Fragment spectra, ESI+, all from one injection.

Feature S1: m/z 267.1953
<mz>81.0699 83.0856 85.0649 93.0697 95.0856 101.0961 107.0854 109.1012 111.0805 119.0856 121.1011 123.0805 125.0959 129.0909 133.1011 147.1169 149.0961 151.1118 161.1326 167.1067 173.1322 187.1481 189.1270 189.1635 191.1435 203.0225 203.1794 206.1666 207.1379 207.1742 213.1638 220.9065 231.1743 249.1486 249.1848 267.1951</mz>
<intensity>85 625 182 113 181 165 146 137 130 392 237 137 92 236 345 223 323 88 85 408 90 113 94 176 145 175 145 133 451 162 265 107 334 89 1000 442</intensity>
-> Composition C16H27O3+; not identified further. Elutes at 561 s.
Peak formulas, by exact mass: m/z 81.0699 C6H9+; m/z 83.0856 C6H11+; m/z 85.0649 C5H9O+; m/z 93.0697 C7H9+; m/z 95.0856 C7H11+; m/z 101.0961 C6H13O+; m/z 107.0854 C8H11+; m/z 109.1012 C8H13+; m/z 111.0805 C7H11O+; m/z 119.0856 C9H11+; m/z 121.1011 C9H13+; m/z 123.0805 C8H11O+; m/z 125.0959 C8H13O+; m/z 129.0909 C7H13O2+; m/z 133.1011 C10H13+; m/z 147.1169 C11H15+; m/z 149.0961 C10H13O+; m/z 151.1118 C10H15O+; m/z 161.1326 C12H17+; m/z 167.1067 C10H15O2+; m/z 173.1322 C13H17+ (C3H10O3 lost); m/z 187.1481 C14H19+ (C2H8O3 lost); m/z 189.1270 C13H17O+ (C3H10O2 lost); m/z 189.1635 C14H21+ (C2H6O3 lost); m/z 191.1435 C13H19O+ (C3H8O2 lost); m/z 203.1794 C15H23+ (CH2O2 + H2O lost); m/z 206.1666 C14H22O+•; m/z 207.1379 C13H19O2+ (C3H8O lost); m/z 207.1742 C14H23O+ (C2H4O2 lost); m/z 213.1638 C16H21+ (3 H2O lost); m/z 231.1743 C16H23O+ (2 H2O lost); m/z 249.1848 C16H25O2+ (H2O lost); m/z 267.1951 C16H27O3+ (precursor)

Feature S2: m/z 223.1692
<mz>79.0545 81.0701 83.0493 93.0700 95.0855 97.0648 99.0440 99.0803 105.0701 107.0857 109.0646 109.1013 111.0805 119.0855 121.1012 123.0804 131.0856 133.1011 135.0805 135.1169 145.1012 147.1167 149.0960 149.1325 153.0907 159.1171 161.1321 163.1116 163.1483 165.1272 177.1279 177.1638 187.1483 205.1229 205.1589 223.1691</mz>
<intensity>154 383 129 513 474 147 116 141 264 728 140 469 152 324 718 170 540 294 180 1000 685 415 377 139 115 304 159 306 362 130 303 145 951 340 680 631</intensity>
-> Composition C14H23O2+; not identified further. Elutes at 556 s.
Peak formulas, by exact mass: m/z 79.0545 C6H7+; m/z 81.0701 C6H9+; m/z 83.0493 C5H7O+; m/z 93.0700 C7H9+; m/z 95.0855 C7H11+; m/z 97.0648 C6H9O+; m/z 99.0440 C5H7O2+; m/z 99.0803 C6H11O+; m/z 105.0701 C8H9+; m/z 107.0857 C8H11+; m/z 109.0646 C7H9O+; m/z 109.1013 C8H13+; m/z 111.0805 C7H11O+; m/z 119.0855 C9H11+; m/z 121.1012 C9H13+; m/z 123.0804 C8H11O+; m/z 133.1011 C10H13+ (C4H10O2 lost); m/z 135.0805 C9H11O+ (C5H12O lost); m/z 135.1169 C10H15+ (C4H8O2 lost); m/z 145.1012 C11H13+ (C3H10O2 lost); m/z 147.1167 C11H15+ (C3H8O2 lost); m/z 149.0960 C10H13O+ (C4H10O lost); m/z 149.1325 C11H17+ (C3H6O2 lost); m/z 153.0907 C9H13O2+ (C5H10 lost); m/z 159.1171 C12H15+ (C2H8O2 lost); m/z 161.1321 C12H17+ (C2H6O2 lost); m/z 163.1116 C11H15O+ (C3H8O lost); m/z 163.1483 C12H19+ (C2H4O2 lost); m/z 165.1272 C11H17O+ (C3H6O lost); m/z 177.1279 C12H17O+ (C2H6O lost); m/z 177.1638 C13H21+ (CH2O2 lost); m/z 187.1483 C14H19+ (2 H2O lost); m/z 205.1589 C14H21O+ (H2O lost); m/z 223.1691 C14H23O2+ (precursor)

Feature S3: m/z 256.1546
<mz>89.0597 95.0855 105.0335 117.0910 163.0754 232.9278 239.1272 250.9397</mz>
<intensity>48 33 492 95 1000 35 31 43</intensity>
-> Composition C13H22NO4+; not identified further. Class: Benzene and substituted derivatives. Elutes at 561 s.
Peak formulas, by exact mass: m/z 89.0597 C4H9O2+; m/z 105.0335 C7H5O+; m/z 117.0910 C6H13O2+; m/z 163.0754 C10H11O2+ (C3H11NO2 lost)

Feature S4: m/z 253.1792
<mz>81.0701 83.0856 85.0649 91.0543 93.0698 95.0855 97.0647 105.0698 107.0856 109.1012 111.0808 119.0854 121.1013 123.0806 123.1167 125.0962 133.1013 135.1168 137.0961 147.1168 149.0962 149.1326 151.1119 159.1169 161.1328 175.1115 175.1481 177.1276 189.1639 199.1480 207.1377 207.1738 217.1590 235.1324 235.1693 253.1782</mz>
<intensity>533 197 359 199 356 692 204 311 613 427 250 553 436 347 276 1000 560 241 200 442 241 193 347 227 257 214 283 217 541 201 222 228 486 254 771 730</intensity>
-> Composition C15H25O3+; not identified further. Elutes at 557 s.
Peak formulas, by exact mass: m/z 81.0701 C6H9+; m/z 83.0856 C6H11+; m/z 85.0649 C5H9O+; m/z 91.0543 C7H7+; m/z 93.0698 C7H9+; m/z 95.0855 C7H11+; m/z 97.0647 C6H9O+; m/z 105.0698 C8H9+; m/z 107.0856 C8H11+; m/z 109.1012 C8H13+; m/z 111.0808 C7H11O+; m/z 119.0854 C9H11+; m/z 121.1013 C9H13+; m/z 123.0806 C8H11O+; m/z 123.1167 C9H15+; m/z 125.0962 C8H13O+; m/z 133.1013 C10H13+; m/z 135.1168 C10H15+; m/z 137.0961 C9H13O+; m/z 147.1168 C11H15+; m/z 149.0962 C10H13O+; m/z 149.1326 C11H17+; m/z 151.1119 C10H15O+; m/z 159.1169 C12H15+ (C3H10O3 lost); m/z 161.1328 C12H17+ (C3H8O3 lost); m/z 175.1115 C12H15O+ (C3H10O2 lost); m/z 175.1481 C13H19+ (C2H6O3 lost); m/z 177.1276 C12H17O+ (C3H8O2 lost); m/z 189.1639 C14H21+ (CH2O2 + H2O lost); m/z 199.1480 C15H19+ (3 H2O lost); m/z 207.1377 C13H19O2+ (C2H6O lost); m/z 207.1738 C14H23O+ (CH2O2 lost); m/z 217.1590 C15H21O+ (2 H2O lost); m/z 235.1693 C15H23O2+ (H2O lost); m/z 253.1782 C15H25O3+ (precursor)

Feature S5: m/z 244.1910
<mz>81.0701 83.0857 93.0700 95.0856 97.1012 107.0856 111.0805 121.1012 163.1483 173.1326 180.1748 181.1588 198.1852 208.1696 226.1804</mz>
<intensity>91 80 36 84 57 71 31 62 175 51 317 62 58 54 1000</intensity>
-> Ion C13H26NO3+, likely [M+H]+ of C13H25NO3; structure open. Class: Fatty Acyls. Elutes at 547 s.
Peak formulas, by exact mass: m/z 81.0701 C6H9+; m/z 83.0857 C6H11+; m/z 95.0856 C7H11+; m/z 97.1012 C7H13+; m/z 107.0856 C8H11+; m/z 121.1012 C9H13+; m/z 163.1483 C12H19+ (CH7NO3 lost); m/z 173.1326 C13H17+ (H9NO3 lost); m/z 180.1748 C12H22N+ (CH2O2 + H2O lost); m/z 181.1588 C12H21O+ (CH5NO2 lost); m/z 198.1852 C12H24NO+ (CH2O2 lost); m/z 208.1696 C13H22NO+ (2 H2O lost); m/z 226.1804 C13H24NO2+ (H2O lost)
Structure candidates for C13H25NO3 [M+H]+, most likely first: 13-amino-13-oxotridecanoic acid, NC(=O)CCCCCCCCCCCC(=O)O (in silico) 0.21; other 0.79

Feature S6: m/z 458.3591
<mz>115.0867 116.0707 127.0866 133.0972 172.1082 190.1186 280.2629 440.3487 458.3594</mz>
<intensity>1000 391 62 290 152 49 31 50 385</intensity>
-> Ion C24H48N3O5+, likely [M+H]+ of C24H47N3O5; structure open. Class: Carboxylic acids and derivatives. Elutes at 555 s.
Peak formulas, by exact mass: m/z 115.0867 C5H11N2O+; m/z 116.0707 C5H10NO2+; m/z 127.0866 C6H11N2O+; m/z 133.0972 C5H13N2O2+; m/z 172.1082 C7H14N3O2+; m/z 190.1186 C7H16N3O3+; m/z 440.3487 C24H46N3O4+ (H2O lost); m/z 458.3594 C24H48N3O5+ (precursor)
Structure candidates for C24H47N3O5 [M+H]+, most likely first: CCCCCCCCCCCCCCC(O)CC(=O)NCC(=O)NC(CCCN)C(=O)O (in silico) 0.22; other 0.78

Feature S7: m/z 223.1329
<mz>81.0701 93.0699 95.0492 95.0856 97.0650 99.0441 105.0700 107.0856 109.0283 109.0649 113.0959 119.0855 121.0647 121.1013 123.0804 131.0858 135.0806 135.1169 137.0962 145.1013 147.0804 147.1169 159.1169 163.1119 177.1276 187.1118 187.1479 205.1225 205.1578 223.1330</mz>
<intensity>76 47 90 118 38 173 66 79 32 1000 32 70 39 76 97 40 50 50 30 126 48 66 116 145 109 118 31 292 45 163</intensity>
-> Composition C13H19O3+; not identified further. Elutes at 550 s.
Peak formulas, by exact mass: m/z 81.0701 C6H9+; m/z 93.0699 C7H9+; m/z 95.0492 C6H7O+; m/z 95.0856 C7H11+; m/z 99.0441 C5H7O2+; m/z 105.0700 C8H9+; m/z 107.0856 C8H11+; m/z 109.0649 C7H9O+; m/z 119.0855 C9H11+; m/z 121.1013 C9H13+; m/z 123.0804 C8H11O+; m/z 135.0806 C9H11O+ (C4H8O2 lost); m/z 135.1169 C10H15+ (C3H4O3 lost); m/z 145.1013 C11H13+ (C2H6O3 lost); m/z 147.0804 C10H11O+ (C3H8O2 lost); m/z 147.1169 C11H15+ (C2H4O3 lost); m/z 159.1169 C12H15+ (CH2O2 + H2O lost); m/z 163.1119 C11H15O+ (C2H4O2 lost); m/z 177.1276 C12H17O+ (CH2O2 lost); m/z 187.1118 C13H15O+ (2 H2O lost); m/z 205.1225 C13H17O2+ (H2O lost); m/z 223.1330 C13H19O3+ (precursor)

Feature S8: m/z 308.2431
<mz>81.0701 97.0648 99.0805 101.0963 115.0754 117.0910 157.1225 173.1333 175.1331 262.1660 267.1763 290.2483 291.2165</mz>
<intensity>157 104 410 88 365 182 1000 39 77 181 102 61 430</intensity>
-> Ion C15H34NO5+, likely [M+NH4]+ of C15H30O5; structure open. Elutes at 548 s.
Peak formulas, by exact mass: m/z 81.0701 C6H9+; m/z 97.0648 C6H9O+; m/z 99.0805 C6H11O+; m/z 101.0963 C6H13O+; m/z 115.0754 C6H11O2+; m/z 117.0910 C6H13O2+; m/z 157.1225 C9H17O2+; m/z 175.1331 C9H19O3+; m/z 291.2165 C15H31O5+ (NH3 lost)

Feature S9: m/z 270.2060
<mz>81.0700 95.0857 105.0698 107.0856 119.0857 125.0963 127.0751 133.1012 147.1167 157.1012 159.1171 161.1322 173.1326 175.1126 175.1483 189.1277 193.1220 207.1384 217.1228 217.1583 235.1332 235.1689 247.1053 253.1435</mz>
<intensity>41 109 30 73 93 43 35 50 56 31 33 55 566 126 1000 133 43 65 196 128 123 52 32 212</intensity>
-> Ion C15H28NO3+, likely [M+NH4]+ of C15H24O3; structure open. Elutes at 548 s.
Peak formulas, by exact mass: m/z 81.0700 C6H9+; m/z 95.0857 C7H11+; m/z 107.0856 C8H11+; m/z 119.0857 C9H11+; m/z 125.0963 C8H13O+; m/z 133.1012 C10H13+; m/z 147.1167 C11H15+; m/z 161.1322 C12H17+; m/z 173.1326 C13H17+ (C2H11NO3 lost); m/z 175.1126 C12H15O+ (C3H13NO2 lost); m/z 175.1483 C13H19+ (C2H9NO3 lost); m/z 189.1277 C13H17O+ (C2H11NO2 lost); m/z 193.1220 C12H17O2+ (C3H11NO lost); m/z 207.1384 C13H19O2+ (C2H9NO lost); m/z 217.1583 C15H21O+ (2 H2O + NH3 lost); m/z 235.1689 C15H23O2+ (H2O + NH3 lost)

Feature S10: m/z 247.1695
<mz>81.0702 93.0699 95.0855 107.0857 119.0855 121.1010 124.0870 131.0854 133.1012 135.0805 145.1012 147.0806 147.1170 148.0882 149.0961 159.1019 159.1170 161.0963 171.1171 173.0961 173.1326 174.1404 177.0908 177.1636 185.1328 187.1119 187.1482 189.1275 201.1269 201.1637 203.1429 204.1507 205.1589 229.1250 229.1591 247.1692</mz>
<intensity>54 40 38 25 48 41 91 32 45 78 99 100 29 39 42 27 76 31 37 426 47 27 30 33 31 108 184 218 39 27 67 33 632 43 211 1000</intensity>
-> Composition C16H23O2+; not identified further. Elutes at 542 s.
Peak formulas, by exact mass: m/z 81.0702 C6H9+; m/z 93.0699 C7H9+; m/z 95.0855 C7H11+; m/z 119.0855 C9H11+; m/z 121.1010 C9H13+; m/z 131.0854 C10H11+; m/z 133.1012 C10H13+; m/z 135.0805 C9H11O+; m/z 145.1012 C11H13+; m/z 147.0806 C10H11O+; m/z 147.1170 C11H15+; m/z 149.0961 C10H13O+ (C6H10O lost); m/z 159.1170 C12H15+ (C4H8O2 lost); m/z 161.0963 C11H13O+ (C5H10O lost); m/z 171.1171 C13H15+ (C3H8O2 lost); m/z 173.0961 C12H13O+ (C4H10O lost); m/z 173.1326 C13H17+ (C3H6O2 lost); m/z 177.0908 C11H13O2+ (C5H10 lost); m/z 177.1636 C13H21+ (C3H2O2 lost); m/z 185.1328 C14H17+ (C2H6O2 lost); m/z 187.1119 C13H15O+ (C3H8O lost); m/z 187.1482 C14H19+ (C2H4O2 lost); m/z 189.1275 C13H17O+ (C3H6O lost); m/z 201.1269 C14H17O+ (C2H6O lost); m/z 201.1637 C15H21+ (CH2O2 lost); m/z 203.1429 C14H19O+ (C2H4O lost); m/z 205.1589 C14H21O+ (C2H2O lost); m/z 229.1591 C16H21O+ (H2O lost); m/z 247.1692 C16H23O2+ (precursor)

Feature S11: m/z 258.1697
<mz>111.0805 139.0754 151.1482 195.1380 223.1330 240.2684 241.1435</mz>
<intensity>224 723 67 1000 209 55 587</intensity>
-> Composition C13H24NO4+; not identified further. Elutes at 554 s.
Peak formulas, by exact mass: m/z 111.0805 C7H11O+; m/z 139.0754 C8H11O2+; m/z 151.1482 C11H19+; m/z 195.1380 C12H19O2+ (CH5NO2 lost); m/z 223.1330 C13H19O3+ (H2O + NH3 lost); m/z 241.1435 C13H21O4+ (NH3 lost)

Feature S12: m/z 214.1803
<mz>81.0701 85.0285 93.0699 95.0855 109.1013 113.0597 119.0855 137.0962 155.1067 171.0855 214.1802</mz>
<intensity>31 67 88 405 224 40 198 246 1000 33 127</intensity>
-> Composition C12H24NO2+; not identified further. Elutes at 562 s.
Peak formulas, by exact mass: m/z 85.0285 C4H5O2+; m/z 93.0699 C7H9+; m/z 95.0855 C7H11+; m/z 109.1013 C8H13+; m/z 113.0597 C6H9O2+; m/z 119.0855 C9H11+ (C3H13NO2 lost); m/z 137.0962 C9H13O+ (C3H11NO lost); m/z 155.1067 C9H15O2+ (C3H9N lost); m/z 214.1802 C12H24NO2+ (precursor)

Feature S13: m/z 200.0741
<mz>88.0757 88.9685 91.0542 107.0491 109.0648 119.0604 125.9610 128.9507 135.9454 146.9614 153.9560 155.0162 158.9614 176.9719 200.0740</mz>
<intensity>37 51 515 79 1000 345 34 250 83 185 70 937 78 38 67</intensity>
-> Composition C9H14NO2S+; not identified further. Class: Benzene and substituted derivatives. Elutes at 559 s.
Peak formulas, by exact mass: m/z 88.9685 C2HO2S+; m/z 91.0542 C7H7+; m/z 107.0491 C7H7O+ (C2H7NOS lost); m/z 109.0648 C7H9O+ (C2H5NOS lost); m/z 155.0162 C7H7O2S+ (C2H7N lost); m/z 200.0740 C9H14NO2S+ (precursor)

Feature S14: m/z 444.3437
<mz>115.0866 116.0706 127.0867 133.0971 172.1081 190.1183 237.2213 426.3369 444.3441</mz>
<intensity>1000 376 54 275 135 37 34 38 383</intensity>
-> Ion C23H46N3O5+, likely [M+H]+ of C23H45N3O5; structure open. Class: Carboxylic acids and derivatives. Elutes at 544 s.
Peak formulas, by exact mass: m/z 115.0866 C5H11N2O+; m/z 116.0706 C5H10NO2+; m/z 127.0867 C6H11N2O+; m/z 133.0971 C5H13N2O2+; m/z 172.1081 C7H14N3O2+; m/z 444.3441 C23H46N3O5+ (precursor)
Structure candidates for C23H45N3O5 [M+H]+, most likely first: CCCCCCCCCCCCCC(O)CC(=O)NCC(=O)NC(CCCN)C(=O)O (in silico) 0.21; other 0.79

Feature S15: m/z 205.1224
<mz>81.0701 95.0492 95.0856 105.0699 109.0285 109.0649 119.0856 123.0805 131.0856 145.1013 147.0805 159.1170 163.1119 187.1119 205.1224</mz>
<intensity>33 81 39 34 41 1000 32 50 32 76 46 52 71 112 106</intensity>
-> Composition C13H17O2+; not identified further. Elutes at 549 s.
Peak formulas, by exact mass: m/z 95.0492 C6H7O+; m/z 109.0285 C6H5O2+ (C7H12 lost); m/z 109.0649 C7H9O+ (C6H8O lost); m/z 123.0805 C8H11O+ (C5H6O lost); m/z 145.1013 C11H13+ (C2H4O2 lost); m/z 147.0805 C10H11O+ (C3H6O lost); m/z 159.1170 C12H15+ (CH2O2 lost); m/z 163.1119 C11H15O+ (C2H2O lost); m/z 187.1119 C13H15O+ (H2O lost); m/z 205.1224 C13H17O2+ (precursor)

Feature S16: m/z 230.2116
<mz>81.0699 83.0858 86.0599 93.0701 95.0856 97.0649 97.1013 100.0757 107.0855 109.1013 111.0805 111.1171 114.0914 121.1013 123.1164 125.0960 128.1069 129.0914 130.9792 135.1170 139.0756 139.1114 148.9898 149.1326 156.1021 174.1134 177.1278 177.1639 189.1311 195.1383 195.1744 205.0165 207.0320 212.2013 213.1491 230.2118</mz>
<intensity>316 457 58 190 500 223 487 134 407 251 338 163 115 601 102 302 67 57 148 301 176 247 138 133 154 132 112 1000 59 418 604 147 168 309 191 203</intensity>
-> Composition C13H28NO2+; not identified further. Class: Fatty Acyls. Elutes at 560 s.
Peak formulas, by exact mass: m/z 81.0699 C6H9+; m/z 83.0858 C6H11+; m/z 86.0599 C4H8NO+; m/z 93.0701 C7H9+; m/z 95.0856 C7H11+; m/z 97.0649 C6H9O+; m/z 97.1013 C7H13+; m/z 100.0757 C5H10NO+; m/z 107.0855 C8H11+; m/z 109.1013 C8H13+; m/z 111.0805 C7H11O+; m/z 111.1171 C8H15+; m/z 114.0914 C6H12NO+; m/z 121.1013 C9H13+; m/z 123.1164 C9H15+; m/z 125.0960 C8H13O+; m/z 128.1069 C7H14NO+; m/z 129.0914 C7H13O2+; m/z 135.1170 C10H15+ (C3H13NO2 lost); m/z 149.1326 C11H17+ (C2H11NO2 lost); m/z 177.1639 C13H21+ (2 H2O + NH3 lost); m/z 195.1744 C13H23O+ (H2O + NH3 lost); m/z 212.2013 C13H26NO+ (H2O lost); m/z 230.2118 C13H28NO2+ (precursor)

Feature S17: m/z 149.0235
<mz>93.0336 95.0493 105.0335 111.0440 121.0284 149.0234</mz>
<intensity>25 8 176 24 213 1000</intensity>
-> Composition C8H5O3+; not identified further. Elutes at 555 s.
Peak formulas, by exact mass: m/z 93.0336 C6H5O+ (C2O2 lost); m/z 105.0335 C7H5O+ (CO2 lost); m/z 121.0284 C7H5O2+ (CO lost); m/z 149.0234 C8H5O3+ (precursor)

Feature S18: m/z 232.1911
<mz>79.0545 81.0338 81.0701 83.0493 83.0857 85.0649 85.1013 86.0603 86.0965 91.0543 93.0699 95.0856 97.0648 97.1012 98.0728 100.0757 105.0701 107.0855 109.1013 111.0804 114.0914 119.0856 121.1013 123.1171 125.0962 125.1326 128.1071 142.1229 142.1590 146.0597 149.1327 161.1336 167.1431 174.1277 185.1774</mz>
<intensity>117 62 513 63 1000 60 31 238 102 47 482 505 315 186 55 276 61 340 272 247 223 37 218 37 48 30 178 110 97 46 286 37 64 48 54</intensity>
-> Composition C12H26NO3+; not identified further. Elutes at 557 s.
Peak formulas, by exact mass: m/z 79.0545 C6H7+; m/z 81.0338 C5H5O+; m/z 81.0701 C6H9+; m/z 83.0493 C5H7O+; m/z 83.0857 C6H11+; m/z 85.0649 C5H9O+; m/z 86.0603 C4H8NO+; m/z 86.0965 C5H12N+; m/z 91.0543 C7H7+; m/z 93.0699 C7H9+; m/z 95.0856 C7H11+; m/z 97.0648 C6H9O+; m/z 97.1012 C7H13+; m/z 100.0757 C5H10NO+; m/z 105.0701 C8H9+; m/z 107.0855 C8H11+; m/z 109.1013 C8H13+; m/z 111.0804 C7H11O+; m/z 114.0914 C6H12NO+; m/z 121.1013 C9H13+; m/z 125.0962 C8H13O+; m/z 128.1071 C7H14NO+; m/z 142.1229 C8H16NO+ (C4H10O2 lost); m/z 142.1590 C9H20N+ (C3H6O3 lost); m/z 149.1327 C11H17+ (CH9NO3 lost); m/z 167.1431 C11H19O+ (CH7NO2 lost)
